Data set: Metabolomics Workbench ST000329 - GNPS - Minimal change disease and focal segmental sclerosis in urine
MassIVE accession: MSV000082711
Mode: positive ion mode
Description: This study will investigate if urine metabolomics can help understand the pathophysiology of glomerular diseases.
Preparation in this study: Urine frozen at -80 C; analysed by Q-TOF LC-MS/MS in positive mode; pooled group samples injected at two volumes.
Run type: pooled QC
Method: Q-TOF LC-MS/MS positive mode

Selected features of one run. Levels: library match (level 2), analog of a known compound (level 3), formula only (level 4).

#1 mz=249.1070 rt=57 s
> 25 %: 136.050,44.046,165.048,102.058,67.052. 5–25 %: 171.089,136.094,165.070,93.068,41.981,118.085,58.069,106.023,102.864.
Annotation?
Composition C8H14N6NaO2+; not identified further. This ion alone may not settle the call.
Peak assignments: 136.050 = C6H6N3O+

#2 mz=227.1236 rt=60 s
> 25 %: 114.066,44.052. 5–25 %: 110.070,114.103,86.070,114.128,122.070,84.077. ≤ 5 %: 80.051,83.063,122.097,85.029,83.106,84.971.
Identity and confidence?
Composition C8H15N6O2+; not identified further.
Peak assignments: 122.070 = C6H8N3+; 114.066 = C4H8N3O+; 110.070 = C5H8N3+; 86.070 = C3H8N3+

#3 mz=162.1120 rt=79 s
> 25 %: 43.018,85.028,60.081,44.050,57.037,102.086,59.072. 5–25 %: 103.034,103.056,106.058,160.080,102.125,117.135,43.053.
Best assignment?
Composition C7H16NO3+; not identified further.
Peak assignments: 85.028 = C4H5O2+ loss of C3H11NO; 60.081 = C3H10N+; 44.050 = C2H6N+; 43.053 = C3H7+; 43.018 = C2H3O+

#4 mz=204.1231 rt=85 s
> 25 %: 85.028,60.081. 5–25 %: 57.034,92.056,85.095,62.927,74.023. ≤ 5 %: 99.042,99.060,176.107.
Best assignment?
Composition C9H18NO4+; not identified further.
Peak assignments: 85.028 = C4H5O2+; 74.023 = C2H4NO2+; 60.081 = C3H10N+; 57.034 = C3H5O+

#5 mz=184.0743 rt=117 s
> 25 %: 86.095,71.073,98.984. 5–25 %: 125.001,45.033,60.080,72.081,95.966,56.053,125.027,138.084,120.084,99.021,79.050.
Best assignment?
[M+H]+ of C5H14NO4P. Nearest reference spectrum Phosphocholine, C[N+](C)(C)CCOP(=O)([O-])O; the fit is partial, so an isomer is as likely. Belongs to Organic nitrogen compounds > Organonitrogen compounds.
Peak assignments: 125.001 = C2H6O4P+ loss of C3H9N; 98.984 = H4O4P+ loss of C5H11N; 86.095 = C5H12N+ loss of H3PO4; 60.080 = C3H10N+; 45.033 = C2H5O+

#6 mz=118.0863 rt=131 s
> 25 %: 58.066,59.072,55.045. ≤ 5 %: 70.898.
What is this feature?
Composition C5H12NO2+; not identified further. Likely class: Carboxylic acids and derivatives.
Peak assignments: 58.066 = C3H8N+ loss of C2H4O2

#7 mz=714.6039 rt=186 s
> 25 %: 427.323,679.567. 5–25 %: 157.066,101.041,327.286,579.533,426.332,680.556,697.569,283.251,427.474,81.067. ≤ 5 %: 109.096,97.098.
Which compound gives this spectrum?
diacylglycerol; DG 17:0_25:6; C45H76O5; [M+NH4]+. Double-bond positions are not determined.
Peak assignments: 697.569 = C45H77O5+ loss of NH3; 680.556 = C44H74NO4+ loss of CH6O; 679.567 = C45H75O4+ loss of H2O + NH3; 579.533 = C37H71O4+; 327.286 = C20H39O3+

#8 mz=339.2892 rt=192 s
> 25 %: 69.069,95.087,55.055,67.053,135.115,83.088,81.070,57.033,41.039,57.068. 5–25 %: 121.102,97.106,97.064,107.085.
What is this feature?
Composition C21H39O3+; not identified further. Likely class: Glycerolipids. May be an in-source fragment.
Peak assignments: 121.102 = C9H13+; 107.085 = C8H11+; 97.064 = C6H9O+; 81.070 = C6H9+; 69.069 = C5H9+; 67.053 = C5H7+; 57.033 = C3H5O+; 55.055 = C4H7+; 41.039 = C3H5+

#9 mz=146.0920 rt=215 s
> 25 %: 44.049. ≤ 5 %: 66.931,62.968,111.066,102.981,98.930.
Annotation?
Composition C5H12N3O2+; not identified further.
Peak assignments: 44.049 = C2H6N+

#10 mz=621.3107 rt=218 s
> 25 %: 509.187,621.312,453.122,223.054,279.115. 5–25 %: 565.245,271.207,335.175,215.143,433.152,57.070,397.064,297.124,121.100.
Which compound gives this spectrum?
Likely formula C33H50O7P2 ([M+H]+, ion C33H51O7P2+). Likely class: Benzene and substituted derivatives.
Ranked candidates for C33H50O7P2 [M+H]+: CC(C)(C)c1ccc(OP2OCC3(CO2)COP(=O)(Oc2ccc(C(C)(C)C)cc2C(C)(C)C)OC3)c(C(C)(C)C)c1 0.30; CC(C)(C)c1ccc(OP2(=O)OCC3(CO2)COP(=O)(c2ccc(C(C)(C)C)cc2C(C)(C)C)OC3)c(C(C)(C)C)c1 (in silico) 0.04; not listed 0.66
Peak assignments: 621.312 = precursor; 565.245 = C29H43O7P2+ loss of C4H8; 509.187 = C25H35O7P2+; 453.122 = C21H27O7P2+; 433.152 = C19H31O7P2+; 215.143 = C15H19O+; 121.100 = C9H13+; 57.070 = C4H9+

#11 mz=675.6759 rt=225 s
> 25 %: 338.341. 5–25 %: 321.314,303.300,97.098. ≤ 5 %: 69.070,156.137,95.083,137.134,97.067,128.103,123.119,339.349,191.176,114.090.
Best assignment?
Composition C44H87N2O2+; not identified further.
Peak assignments: 338.341 = C22H44NO+; 321.314 = C22H41O+; 303.300 = C17H39N2O2+; 156.137 = C9H18NO+; 69.070 = C5H9+

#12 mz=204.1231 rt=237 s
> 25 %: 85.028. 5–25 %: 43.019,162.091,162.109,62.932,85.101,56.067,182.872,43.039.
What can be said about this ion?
Composition C9H18NO4+; not identified further.
Peak assignments: 85.101 = C6H13+; 85.028 = C4H5O2+

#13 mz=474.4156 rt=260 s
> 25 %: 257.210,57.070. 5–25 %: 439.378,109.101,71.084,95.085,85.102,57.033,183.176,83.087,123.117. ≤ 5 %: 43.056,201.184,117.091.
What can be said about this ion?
Fragments are those of a diacylglycerol. Mass fits DG 12:0_12:0, C27H52O5, as [M+NH4]+.
Peak assignments: 439.378 = C27H51O4+ loss of H2O + NH3; 257.210 = C15H29O3+; 201.184 = C12H25O2+; 123.117 = C9H15+; 109.101 = C8H13+; 95.085 = C7H11+; 85.102 = C6H13+; 71.084 = C5H11+; 57.070 = C4H9+; 57.033 = C3H5O+

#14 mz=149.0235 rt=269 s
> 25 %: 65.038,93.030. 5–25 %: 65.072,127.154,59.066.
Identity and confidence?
Composition C8H5O3+; not identified further.
Peak assignments: 65.038 = C5H5+ loss of C3O3

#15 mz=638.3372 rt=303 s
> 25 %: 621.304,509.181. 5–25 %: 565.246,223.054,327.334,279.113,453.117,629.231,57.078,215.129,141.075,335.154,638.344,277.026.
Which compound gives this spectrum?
Ion C35H41FN9O2+; neutral C35H40FN9O2, RDBE 20; structure open.
Peak assignments: 621.304 = C35H38FN8O2+ loss of NH3; 565.246 = C31H30FN8O2+ loss of C4H11N; 509.181 = C27H22FN8O2+; 453.117 = C23H14FN8O2+

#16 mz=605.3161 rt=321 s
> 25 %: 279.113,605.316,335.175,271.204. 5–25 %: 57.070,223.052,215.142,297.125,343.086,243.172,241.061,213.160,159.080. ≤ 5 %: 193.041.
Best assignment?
[M+H]+ of C33H50O6P2. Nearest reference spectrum Bis (2,4-di-tert-butylphenyl) pentaerythritol diphosphite, CC(C)(C)c1ccc(OP2OCC3(CO2)COP(Oc2ccc(C(C)(C)C)cc2C(C)(C)C)OC3)c(C(C)(C)C)c1; the fit is partial, so an isomer is as likely.
Peak assignments: 605.316 = precursor; 271.204 = C19H27O+; 243.172 = C17H23O+; 215.142 = C15H19O+; 159.080 = C11H11O+

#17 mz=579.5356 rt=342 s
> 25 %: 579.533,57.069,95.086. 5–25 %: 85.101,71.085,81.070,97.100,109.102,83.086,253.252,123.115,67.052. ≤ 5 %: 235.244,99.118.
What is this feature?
Composition C37H71O4+; not identified further. Likely class: Glycerolipids.
Peak assignments: 579.533 = precursor; 253.252 = C17H33O+; 109.102 = C8H13+; 97.100 = C7H13+; 95.086 = C7H11+; 85.101 = C6H13+; 83.086 = C6H11+; 81.070 = C6H9+; 71.085 = C5H11+; 57.069 = C4H9+

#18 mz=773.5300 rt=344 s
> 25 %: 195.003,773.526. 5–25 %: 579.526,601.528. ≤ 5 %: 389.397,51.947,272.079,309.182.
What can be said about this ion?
Likely formula C40H79O10P ([M+Na]+, ion C40H79NaO10P+). Likely class: Glycerophospholipids.
Peak assignments: 773.526 = precursor; 601.528 = C36H74O4P+

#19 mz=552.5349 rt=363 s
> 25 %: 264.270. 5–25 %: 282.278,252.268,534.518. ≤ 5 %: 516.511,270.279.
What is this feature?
Cer 18:1;O2/17:0, C35H69NO3, [M+H]+; ceramide by its class-specific fragments. Double-bond positions are not determined.
Peak assignments: 282.278 = C18H36NO+; 264.270 = C18H34N+; 252.268 = C17H34N+

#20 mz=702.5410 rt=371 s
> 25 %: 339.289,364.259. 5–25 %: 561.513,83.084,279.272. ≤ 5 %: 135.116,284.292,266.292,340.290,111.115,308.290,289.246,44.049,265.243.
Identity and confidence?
Composition C39H77NO7P+; not identified further. Likely class: Glycerophospholipids.
Peak assignments: 339.289 = C21H39O3+; 284.292 = C18H38NO+; 135.116 = C10H15+; 83.084 = C6H11+

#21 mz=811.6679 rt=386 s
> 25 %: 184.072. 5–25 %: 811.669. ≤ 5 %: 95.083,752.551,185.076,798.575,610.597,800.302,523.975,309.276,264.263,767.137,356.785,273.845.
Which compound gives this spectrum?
Lipid: SM 42:3;O2 (C47H91N2O6P, [M+H]+). Sum composition; the individual chains are not resolved.
Peak assignments: 811.669 = precursor; 184.072 = C5H15NO4P+

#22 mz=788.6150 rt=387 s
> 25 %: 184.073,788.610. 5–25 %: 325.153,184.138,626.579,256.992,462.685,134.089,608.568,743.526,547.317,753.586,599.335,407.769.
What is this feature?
PC 36:1, C44H86NO8P, [M+H]+; phosphatidylcholine by its class-specific fragments. Sum composition; the individual chains are not resolved.
Peak assignments: 788.610 = precursor; 325.153 = C17H26O4P+; 184.073 = C5H15NO4P+

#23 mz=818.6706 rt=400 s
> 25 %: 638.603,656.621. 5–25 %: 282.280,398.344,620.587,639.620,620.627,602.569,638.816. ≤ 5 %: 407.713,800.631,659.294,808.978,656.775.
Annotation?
Likely formula C46H91NO10 ([M+H]+, ion C46H92NO10+). Likely class: Sphingolipids.
Peak assignments: 656.621 = C40H82NO5+; 638.603 = C40H80NO4+; 620.627 = C41H82NO2+; 602.569 = C36H76NO5+; 282.280 = C18H36NO+

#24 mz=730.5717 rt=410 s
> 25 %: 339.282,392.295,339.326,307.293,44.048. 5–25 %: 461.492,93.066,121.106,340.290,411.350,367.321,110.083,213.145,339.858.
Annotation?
Composition C41H81NO7P+; not identified further. Likely class: Glycerophospholipids.
Peak assignments: 392.295 = C27H38NO+; 367.321 = C23H43O3+; 339.326 = C22H43O2+; 44.048 = C2H6N+

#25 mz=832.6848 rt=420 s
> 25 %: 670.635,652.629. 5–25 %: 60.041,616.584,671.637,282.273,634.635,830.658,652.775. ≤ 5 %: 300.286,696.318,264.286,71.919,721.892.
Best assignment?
Likely formula C47H93NO10 ([M+H]+, ion C47H94NO10+). Likely class: Sphingolipids.
Peak assignments: 670.635 = C41H84NO5+; 616.584 = C37H78NO5+

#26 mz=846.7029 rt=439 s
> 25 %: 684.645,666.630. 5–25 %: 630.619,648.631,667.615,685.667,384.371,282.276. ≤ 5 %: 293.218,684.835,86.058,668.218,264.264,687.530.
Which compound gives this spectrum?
Likely formula C48H95NO10 ([M+H]+, ion C48H96NO10+). Likely class: Sphingolipids.
Peak assignments: 685.667 = C43H89O5+; 684.645 = C42H86NO5+; 667.615 = C42H83O5+; 648.631 = C42H82NO3+; 282.276 = C18H36NO+

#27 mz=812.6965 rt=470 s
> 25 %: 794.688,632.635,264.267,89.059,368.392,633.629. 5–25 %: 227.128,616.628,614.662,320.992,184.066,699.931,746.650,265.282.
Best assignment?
Fragments are those of a hexosylceramide. Mass fits HexCer 18:1;O2/24:0, C48H93NO8, as [M+H]+. Double-bond positions are not determined.
Peak assignments: 794.688 = C48H92NO7+ loss of H2O; 746.650 = C43H88NO8+ loss of C5H6; 633.629 = C46H81+; 632.635 = C42H82NO2+; 614.662 = C43H84N+; 264.267 = C18H34N+; 227.128 = C12H19O4+

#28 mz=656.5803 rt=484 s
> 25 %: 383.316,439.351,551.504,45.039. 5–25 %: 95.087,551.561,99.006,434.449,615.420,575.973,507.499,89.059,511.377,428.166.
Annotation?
Composition C39H78NO6+; not identified further. Likely class: Glycerolipids.
Peak assignments: 383.316 = C23H43O4+; 99.006 = C4H3O3+

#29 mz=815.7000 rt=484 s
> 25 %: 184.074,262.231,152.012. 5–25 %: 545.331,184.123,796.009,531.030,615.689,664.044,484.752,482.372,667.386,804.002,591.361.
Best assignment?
SM 42:1;O2, C47H95N2O6P, [M+H]+; sphingomyelin by its class-specific fragments. Sum composition; the individual chains are not resolved.

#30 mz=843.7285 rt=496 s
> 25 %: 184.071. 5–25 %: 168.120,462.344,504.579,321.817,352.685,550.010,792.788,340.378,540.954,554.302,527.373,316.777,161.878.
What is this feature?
Level 3: SM 44:1;O2 | C49H99N2O6P | [M+H]+.
Peak assignments: 184.071 = C5H15NO4P+
